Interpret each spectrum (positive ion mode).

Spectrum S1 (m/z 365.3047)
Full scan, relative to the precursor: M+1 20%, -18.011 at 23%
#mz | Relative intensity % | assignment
55.0551 | 11 | C4H7+
57.0707 | 6 | C4H9+
67.0550 | 11 | C5H7+
69.0706 | 5 | C5H9+
95.0496 | 8 | C6H7O+
123.0442 | 100 | C7H7O2+
333.2424 | 3 | 
Call: C23H41O3+; most likely C23H40O3 as [M+H]+. No structure assigned. Class: Fatty Acyls. Elutes at 9.5 min. Collision energy 60.

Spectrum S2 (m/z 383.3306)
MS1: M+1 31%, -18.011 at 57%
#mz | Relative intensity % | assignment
53.0394 | 8 | C4H5+
55.0551 | 38 | C4H7+
67.0550 | 70 | C5H7+
69.0707 | 28 | C5H9+
79.0549 | 48 | C6H7+
81.0705 | 100 | C6H9+
83.0863 | 14 | C6H11+
91.0547 | 54 | C7H7+
93.0704 | 62 | C7H9+
95.0495 | 14 | C6H7O+
95.0861 | 100 | C7H11+
105.0703 | 68 | C8H9+
107.0859 | 75 | C8H11+
109.1017 | 26 | C8H13+
117.0702 | 10 | C9H9+
119.0858 | 49 | C9H11+
121.1014 | 37 | C9H13+
123.1169 | 9 | C9H15+
131.0858 | 16 | C10H11+
133.1011 | 24 | C10H13+
135.1170 | 19 | C10H15+
145.1010 | 20 | C11H13+
147.1165 | 20 | C11H15+
149.1326 | 22 | C11H17+
157.1012 | 8 | C12H13+
159.1169 | 15 | C12H15+
161.1327 | 25 | C12H17+
163.1480 | 32 | C12H19+
173.1325 | 13 | C13H17+
175.1481 | 15 | C13H19+
177.1633 | 9 | 
187.1483 | 9 | C14H19+ loss of C13H24O
189.1640 | 9 | C14H21+ loss of C13H22O
311.2724 | 9 | 
365.3213 | 14 | C27H41+ loss of H2O
383.3290 | 16 | precursor
Call: Composition C27H43O+; not identified further. Elutes at 9.9 min. Collision energy 60.

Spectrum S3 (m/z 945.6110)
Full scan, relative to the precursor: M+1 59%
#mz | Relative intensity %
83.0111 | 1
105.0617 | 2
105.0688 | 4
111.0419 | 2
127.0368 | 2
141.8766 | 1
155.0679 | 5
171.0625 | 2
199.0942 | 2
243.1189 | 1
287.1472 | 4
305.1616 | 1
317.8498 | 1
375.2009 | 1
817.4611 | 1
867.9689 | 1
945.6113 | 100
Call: Unassigned. Elutes at 11.1 min. Collision energy 60.

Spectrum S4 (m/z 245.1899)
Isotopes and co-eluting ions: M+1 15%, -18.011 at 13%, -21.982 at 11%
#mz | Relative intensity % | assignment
55.0551 | 31 | C4H7+ loss of C13H18O
59.9311 | 28 | 
67.0550 | 35 | C5H7+ loss of C12H18O
69.0706 | 18 | C5H9+ loss of C12H16O
75.9260 | 22 | 
79.0549 | 39 | C6H7+ loss of C11H18O
81.0705 | 56 | C6H9+ loss of C11H16O
91.0547 | 57 | C7H7+ loss of C10H18O
93.0704 | 39 | C7H9+ loss of C10H16O
95.0500 | 12 | C6H7O+ loss of C11H18
95.0859 | 28 | C7H11+ loss of C10H14O
105.0702 | 100 | C8H9+ loss of C9H16O
107.0859 | 27 | C8H11+ loss of C9H14O
109.1017 | 12 | C8H13+ loss of C9H12O
116.9522 | 15 | 
117.0702 | 18 | C9H9+ loss of C8H16O
119.0858 | 52 | C9H11+ loss of C8H14O
121.1016 | 23 | C9H13+ loss of C8H12O
128.0624 | 11 | C10H8+•
129.0699 | 20 | C10H9+ loss of C7H16O
131.0856 | 29 | C10H11+ loss of C7H14O
133.1013 | 23 | C10H13+ loss of C7H12O
134.9627 | 14 | 
135.1170 | 10 | C10H15+ loss of C7H10O
143.0856 | 17 | C11H11+ loss of C6H14O
145.1011 | 31 | C11H13+ loss of C6H12O
147.1168 | 23 | C11H15+ loss of C6H10O
157.1020 | 13 | C12H13+ loss of C5H12O
159.1168 | 23 | C12H15+ loss of C5H10O
161.1324 | 48 | C12H17+ loss of C5H8O
171.1170 | 11 | C13H15+ loss of C4H10O
173.1321 | 36 | 
180.9557 | 13 | 
185.1326 | 13 | C14H17+ loss of C3H8O
227.1792 | 28 | 
245.1899 | 59 | precursor
Call: Composition C17H25O+; not identified further. Elutes at 9.5 min. Collision energy 60.

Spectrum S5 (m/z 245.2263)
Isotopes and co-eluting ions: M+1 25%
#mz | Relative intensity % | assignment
53.0396 | 7 | C4H5+ loss of C14H24
55.0551 | 36 | C4H7+ loss of C14H22
59.9310 | 37 | 
67.0550 | 58 | C5H7+ loss of C13H22
69.0709 | 11 | C5H9+ loss of C13H20
75.9258 | 36 | 
79.0550 | 52 | C6H7+ loss of C12H22
81.0707 | 53 | C6H9+ loss of C12H20
91.0548 | 100 | C7H7+ loss of C11H22
93.0703 | 47 | C7H9+ loss of C11H20
95.0497 | 13 | 
95.0861 | 27 | C7H11+ loss of C11H18
105.0705 | 44 | C8H9+ loss of C10H20
107.0858 | 12 | C8H11+ loss of C10H18
109.1016 | 8 | C8H13+ loss of C10H16
116.9519 | 25 | 
117.0704 | 7 | C9H9+ loss of C9H20
119.0862 | 35 | C9H11+ loss of C9H18
121.1018 | 11 | C9H13+ loss of C9H16
131.0857 | 6 | C10H11+ loss of C8H18
133.1014 | 28 | C10H13+ loss of C8H16
134.9620 | 26 | 
135.1169 | 8 | C10H15+ loss of C8H14
147.1166 | 21 | C11H15+ loss of C7H14
149.1324 | 6 | C11H17+ loss of C7H12
161.1333 | 8 | C12H17+ loss of C6H12
166.9020 | 5 | 
175.1478 | 9 | 
180.9553 | 27 | 
199.2245 | 8 | 
245.2269 | 44 | precursor
Call: Composition C18H29+; not identified further. Elutes at 9.7 min. Collision energy 60.

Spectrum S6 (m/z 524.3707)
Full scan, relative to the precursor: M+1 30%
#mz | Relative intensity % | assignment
56.0503 | 5 | C3H6N+
57.0707 | 6 | C4H9+
58.0660 | 5 | C3H8N+
60.0816 | 40 | C3H10N+
71.0737 | 36 | 
86.0971 | 99 | C5H12N+
98.9846 | 32 | H4O4P+
104.1074 | 100 | C5H14NO+
125.0000 | 54 | C2H6O4P+
184.0734 | 87 | C5H15NO4P+
506.3625 | 4 | 
Call: Lipid: LPC 18:0 (C26H54NO7P, [M+H]+). Elutes at 9.7 min. Collision energy 60.

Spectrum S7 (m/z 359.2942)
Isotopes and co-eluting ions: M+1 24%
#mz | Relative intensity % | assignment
55.0551 | 25 | C4H7+
57.0707 | 4 | 
59.0500 | 7 | C3H7O+
67.0551 | 28 | C5H7+
68.9978 | 8 | C3HO2+
69.0707 | 13 | C5H9+
79.0549 | 3 | 
81.0705 | 17 | C6H9+
83.0861 | 9 | C6H11+
91.0547 | 7 | C7H7+
95.0497 | 12 | C6H7O+
95.0862 | 7 | C7H11+
97.1018 | 4 | 
123.0443 | 100 | C7H7O2+
137.0598 | 12 | C8H9O2+
149.0596 | 9 | C9H9O2+
163.0750 | 7 | 
359.2938 | 7 | precursor
Call: Composition C24H39O2+; not identified further. Elutes at 9.7 min. Collision energy 60.
Chance of each structure for C24H38O2 [M+H]+: 2-[(Z)-octadec-9-enyl]cyclohexa-2,5-diene-1,4-dione, CCCCCCCCC=CCCCCCCCCC1=CC(=O)C=CC1=O, p=0.14; CCCCCCC=CCC=CCCCCCCCc1cc(O)cc(O)c1 (in silico), p=0.09; 4-octadeca-9,12-dienylbenzene-1,2-diol, CCCCCC=CCC=CCCCCCCCCc1ccc(O)c(O)c1, p=0.05; other, p=0.72

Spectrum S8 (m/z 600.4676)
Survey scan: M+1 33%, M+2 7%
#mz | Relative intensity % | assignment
55.0551 | 6 | C4H7+
57.0707 | 78 | C4H9+
59.0500 | 9 | C3H7O+
69.0706 | 7 | C5H9+
71.0862 | 32 | C5H11+
73.0291 | 6 | C3H5O2+
73.0656 | 9 | C4H9O+
85.1017 | 17 | C6H13+
87.0447 | 16 | C4H7O2+
89.0603 | 100 | C4H9O2+
117.0912 | 8 | C6H13O2+
133.0860 | 36 | C6H13O3+
177.1125 | 8 | C8H17O4+
Call: [M+NH4]+ of C30H62O10: Polidocanol, CCCCCCCCCCCCOCCOCCOCCOCCOCCOCCOCCOCCOCCO, or an isomer much like it. Class: Organooxygen compounds. Elutes at 10.0 min. Collision energy 60.
Chance of each structure for C30H62O10 [M+NH4]+: Polidocanol, CCCCCCCCCCCCOCCOCCOCCOCCOCCOCCOCCOCCOCCO, p=0.93; other, p=0.07

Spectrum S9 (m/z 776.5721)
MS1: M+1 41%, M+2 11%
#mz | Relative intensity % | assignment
57.0708 | 72 | C4H9+
59.0499 | 4 | 
69.0707 | 4 | C5H9+
71.0863 | 33 | C5H11+
73.0291 | 4 | 
73.0656 | 15 | C4H9O+
85.1019 | 19 | C6H13+
87.0446 | 12 | C4H7O2+
89.0603 | 100 | C4H9O2+
118.0653 | 4 | 
119.1205 | 3 | 
133.0864 | 26 | C6H13O3+
146.0964 | 5 | 
485.3785 | 4 | 
520.9203 | 4 | 
Call: C38H82NO14+; most likely C38H78O14 as [M+NH4]+. No structure assigned. Class: Organooxygen compounds. Elutes at 9.8 min. Collision energy 60.
Chance of each structure for C38H78O14 [M+NH4]+: CCCCCCCCCCCCOCCOCCOCCOCCOCCOCCOCCOCCOCCOCCOCCOCCOCCO, p=0.47; other, p=0.53

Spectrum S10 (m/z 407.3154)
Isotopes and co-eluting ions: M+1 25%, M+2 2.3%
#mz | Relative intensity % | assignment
55.0187 | 4 | 
55.0551 | 11 | C4H7+
57.0707 | 7 | C4H9+
65.0394 | 3 | 
67.0550 | 14 | C5H7+
69.0707 | 6 | C5H9+
81.0706 | 5 | C6H9+
95.0496 | 9 | C6H7O+
95.0860 | 4 | C7H11+
111.0442 | 4 | 
123.0442 | 100 | C7H7O2+
389.3042 | 9 | 
Call: C25H43O4+; most likely C25H42O4 as [M+H]+. No structure assigned. Class: Fatty Acyls. Elutes at 10.0 min. Collision energy 60.

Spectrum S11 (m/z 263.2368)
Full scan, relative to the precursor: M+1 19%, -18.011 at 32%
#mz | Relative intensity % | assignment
53.0394 | 6 | C4H5+
55.0551 | 39 | C4H7+
57.0707 | 8 | C4H9+
65.0393 | 7 | C5H5+ loss of C13H26O
67.0550 | 100 | C5H7+ loss of C13H24O
69.0706 | 18 | C5H9+ loss of C13H22O
79.0549 | 44 | C6H7+ loss of C12H24O
81.0705 | 88 | C6H9+ loss of C12H22O
83.0498 | 4 | C5H7O+ loss of C13H24
83.0861 | 11 | C6H11+ loss of C12H20O
91.0548 | 34 | C7H7+ loss of C11H24O
93.0704 | 28 | C7H9+ loss of C11H22O
95.0495 | 8 | C6H7O+ loss of C12H24
95.0860 | 56 | C7H11+ loss of C11H20O
97.0653 | 6 | C6H9O+ loss of C12H22
105.0701 | 19 | C8H9+ loss of C10H22O
107.0858 | 12 | C8H11+ loss of C10H20O
109.1015 | 24 | C8H13+ loss of C10H18O
119.0856 | 11 | C9H11+ loss of C9H20O
121.1013 | 14 | C9H13+ loss of C9H18O
123.1168 | 8 | C9H15+ loss of C9H16O
133.1013 | 10 | C10H13+ loss of C8H18O
135.1168 | 7 | C10H15+ loss of C8H16O
149.1323 | 6 | C11H17+ loss of C7H14O
161.1325 | 5 | C12H17+ loss of C6H14O
175.1483 | 4 | 
245.2266 | 12 | C18H29+ loss of H2O
263.2365 | 20 | precursor
Call: Composition C18H31O+; not identified further. Class: Fatty Acyls. Possibly formed in the source. Elutes at 10.4 min. Collision energy 60.

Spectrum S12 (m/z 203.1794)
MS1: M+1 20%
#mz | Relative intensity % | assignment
53.0396 | 4 | C4H5+ loss of C11H18
55.0551 | 39 | C4H7+ loss of C11H16
59.9312 | 4 | 
67.0550 | 62 | C5H7+ loss of C10H16
69.0707 | 21 | C5H9+ loss of C10H14
79.0550 | 34 | C6H7+ loss of C9H16
81.0707 | 35 | C6H9+ loss of C9H14
83.0864 | 3 | 
91.0548 | 63 | C7H7+ loss of C8H16
93.0704 | 25 | C7H9+ loss of C8H14
95.0500 | 10 | 
95.0861 | 75 | C7H11+ loss of C8H12
103.0550 | 4 | 
105.0704 | 97 | C8H9+ loss of C7H14
107.0859 | 30 | C8H11+ loss of C7H12
109.1016 | 38 | C8H13+ loss of C7H10
117.0703 | 20 | C9H9+ loss of C6H14
119.0858 | 100 | C9H11+ loss of C6H12
121.1015 | 17 | C9H13+ loss of C6H10
131.0858 | 17 | C10H11+ loss of C5H12
133.1014 | 72 | C10H13+ loss of C5H10
135.1173 | 4 | 
145.1015 | 15 | C11H13+ loss of C4H10
147.1170 | 43 | C11H15+ loss of C4H8
159.1171 | 11 | C12H15+ loss of C3H8
161.1327 | 20 | C12H17+ loss of C3H6
175.1483 | 18 | C13H19+ loss of C2H4
203.1795 | 86 | precursor
Call: Composition C15H23+; not identified further. Elutes at 9.9 min. Collision energy 60.

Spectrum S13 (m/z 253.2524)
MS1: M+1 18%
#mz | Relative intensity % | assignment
55.0551 | 31 | C4H7+ loss of C13H26O
57.0708 | 100 | C4H9+ loss of C13H24O
67.0550 | 37 | C5H7+ loss of C12H26O
69.0707 | 12 | C5H9+ loss of C12H24O
71.0863 | 59 | C5H11+ loss of C12H22O
79.0550 | 9 | C6H7+ loss of C11H26O
81.0706 | 48 | C6H9+ loss of C11H24O
83.0861 | 6 | C6H11+ loss of C11H22O
95.0860 | 16 | C7H11+ loss of C10H22O
97.1018 | 3 | 
109.1014 | 10 | C8H13+ loss of C9H20O
123.1172 | 10 | C9H15+ loss of C8H18O
141.1274 | 19 | C9H17O+ loss of C8H16
Call: Composition C17H33O+; not identified further. Class: Fatty Acyls. Elutes at 9.7 min. Collision energy 60.

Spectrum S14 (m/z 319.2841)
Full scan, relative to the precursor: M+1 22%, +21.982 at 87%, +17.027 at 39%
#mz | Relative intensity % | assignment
55.0552 | 13 | 
57.0707 | 100 | C4H9+
67.0551 | 4 | 
69.0706 | 7 | C5H9+
71.0863 | 40 | C5H11+
73.0292 | 7 | 
79.0548 | 6 | 
81.0703 | 4 | 
85.1018 | 16 | C6H13+
89.0603 | 81 | 
91.0548 | 6 | 
93.0703 | 5 | 
107.0860 | 5 | 
133.0858 | 5 | 
151.0962 | 5 | C6H15O4+ loss of C12H24
237.9727 | 3 | 
Call: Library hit: Triethylene Glycol Monododecyl Ether; C18H38O4; [M+H]+; CCCCCCCCCCCCOCCOCCOCCO. Branching and double-bond position are not determined by this spectrum. Elutes at 10.2 min. Collision energy 60.

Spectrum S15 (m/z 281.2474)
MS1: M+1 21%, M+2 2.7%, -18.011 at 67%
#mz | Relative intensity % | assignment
53.0395 | 5 | C4H5+
55.0551 | 59 | C4H7+
57.0344 | 4 | 
57.0707 | 100 | C4H9+
65.0394 | 5 | C5H5+
67.0550 | 67 | C5H7+
69.0706 | 27 | C5H9+
71.0863 | 54 | C5H11+
79.0549 | 38 | C6H7+
81.0705 | 83 | C6H9+
83.0862 | 15 | C6H11+ loss of C12H22O2
91.0547 | 20 | C7H7+ loss of C11H26O2
93.0704 | 9 | C7H9+ loss of C11H24O2
95.0496 | 3 | 
95.0860 | 29 | C7H11+ loss of C11H22O2
97.1016 | 11 | C7H13+ loss of C11H20O2
105.0703 | 8 | C8H9+ loss of C10H24O2
107.0858 | 12 | C8H11+ loss of C10H22O2
109.1015 | 13 | C8H13+ loss of C10H20O2
111.1171 | 3 | 
119.0856 | 7 | C9H11+ loss of C9H22O2
121.1013 | 5 | C9H13+ loss of C9H20O2
123.1173 | 9 | C9H15+ loss of C9H18O2
133.1013 | 7 | C10H13+ loss of C8H20O2
141.1275 | 11 | C9H17O+ loss of C9H16O
147.1170 | 3 | 
Call: Composition C18H33O2+; not identified further. Class: Fatty Acyls. Elutes at 9.7 min. Collision energy 60.
Chance of each structure for C18H34O3 [M+H-H2O]+: 10-Oxooctadecanoic acid, CCCCCCCCC(=O)CCCCCCCCC(=O)O, p=0.30; FA 18:1+1O, CCCCCCCCC1OC1CCCCCCCC(=O)O, p=0.03; other, p=0.67

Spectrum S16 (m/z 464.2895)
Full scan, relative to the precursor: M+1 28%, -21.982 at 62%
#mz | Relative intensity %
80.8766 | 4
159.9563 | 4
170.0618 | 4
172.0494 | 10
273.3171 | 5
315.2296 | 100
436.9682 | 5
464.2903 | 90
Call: Unknown. Elutes at 10.5 min. Collision energy 60.

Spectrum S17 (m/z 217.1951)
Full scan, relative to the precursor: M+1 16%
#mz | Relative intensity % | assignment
53.0395 | 6 | C4H5+ loss of C12H20
55.0551 | 40 | C4H7+ loss of C12H18
65.0395 | 7 | C5H5+ loss of C11H20
67.0550 | 63 | C5H7+ loss of C11H18
69.0706 | 32 | C5H9+ loss of C11H16
79.0549 | 44 | C6H7+ loss of C10H18
81.0705 | 66 | C6H9+ loss of C10H16
83.0861 | 7 | C6H11+ loss of C10H14
91.0548 | 70 | C7H7+ loss of C9H18
93.0704 | 41 | C7H9+ loss of C9H16
94.9004 | 13 | 
95.0493 | 11 | 
95.0861 | 63 | C7H11+ loss of C9H14
103.0544 | 4 | 
105.0703 | 100 | C8H9+ loss of C8H16
107.0860 | 41 | C8H11+ loss of C8H14
109.1015 | 41 | C8H13+ loss of C8H12
117.0700 | 13 | C9H9+ loss of C7H16
119.0858 | 76 | C9H11+ loss of C7H14
121.1014 | 26 | C9H13+ loss of C7H12
123.1170 | 18 | C9H15+ loss of C7H10
131.0855 | 10 | C10H11+ loss of C6H14
133.1011 | 40 | C10H13+ loss of C6H12
135.1170 | 11 | C10H15+ loss of C6H10
135.9268 | 4 | 
143.0852 | 3 | 
145.1013 | 9 | C11H13+ loss of C5H12
147.1167 | 31 | C11H15+ loss of C5H10
153.9370 | 8 | 
159.1169 | 8 | C12H15+ loss of C4H10
161.1324 | 46 | C12H17+ loss of C4H8
175.1478 | 11 | 
199.1482 | 3 | 
217.1949 | 70 | precursor
Call: Composition C16H25+; not identified further. Elutes at 9.9 min. Collision energy 60.

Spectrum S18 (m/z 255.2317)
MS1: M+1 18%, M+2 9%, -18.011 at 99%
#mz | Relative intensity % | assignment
53.0395 | 4 | 
55.0187 | 3 | 
55.0551 | 100 | C4H7+
57.0343 | 4 | C3H5O+ loss of C13H26O
57.0707 | 47 | C4H9+ loss of C12H22O2
67.0550 | 33 | C5H7+ loss of C11H24O2
69.0707 | 79 | C5H9+ loss of C11H22O2
71.0862 | 17 | C5H11+ loss of C11H20O2
79.0549 | 27 | C6H7+ loss of C10H24O2
81.0704 | 39 | C6H9+ loss of C10H22O2
83.0497 | 3 | 
83.0861 | 35 | C6H11+ loss of C10H20O2
85.1017 | 10 | C6H13+ loss of C10H18O2
91.0547 | 12 | C7H7+ loss of C9H24O2
93.0704 | 24 | C7H9+ loss of C9H22O2
95.0860 | 31 | C7H11+ loss of C9H20O2
97.0654 | 19 | C6H9O+ loss of C10H22O
97.1017 | 20 | C7H13+ loss of C9H18O2
105.0703 | 5 | C8H9+ loss of C8H22O2
107.0859 | 17 | C8H11+ loss of C8H20O2
109.1016 | 5 | C8H13+ loss of C8H18O2
111.0808 | 5 | C7H11O+ loss of C9H20O
111.1170 | 3 | 
121.1014 | 15 | C9H13+ loss of C7H18O2
123.1173 | 3 | 
125.0961 | 3 | 
135.1168 | 12 | C10H15+ loss of C6H16O2
137.1326 | 4 | 
149.1325 | 12 | 
163.1482 | 9 | 
213.0369 | 4 | 
219.2106 | 11 | C16H27+ loss of 2 H2O
Call: Composition C16H31O2+; not identified further. Class: Fatty Acyls. Elutes at 10.0 min. Collision energy 60.

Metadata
Sample origin: Rattus norvegicus
MS platform: Thermo Q Exactive Orbitrap
Material: feces
Dose: 100 mg/kg body weight
Health: CCl4-induced liver fibrosis
Time: 2 weeks
Run details: sample source: Sily
Title: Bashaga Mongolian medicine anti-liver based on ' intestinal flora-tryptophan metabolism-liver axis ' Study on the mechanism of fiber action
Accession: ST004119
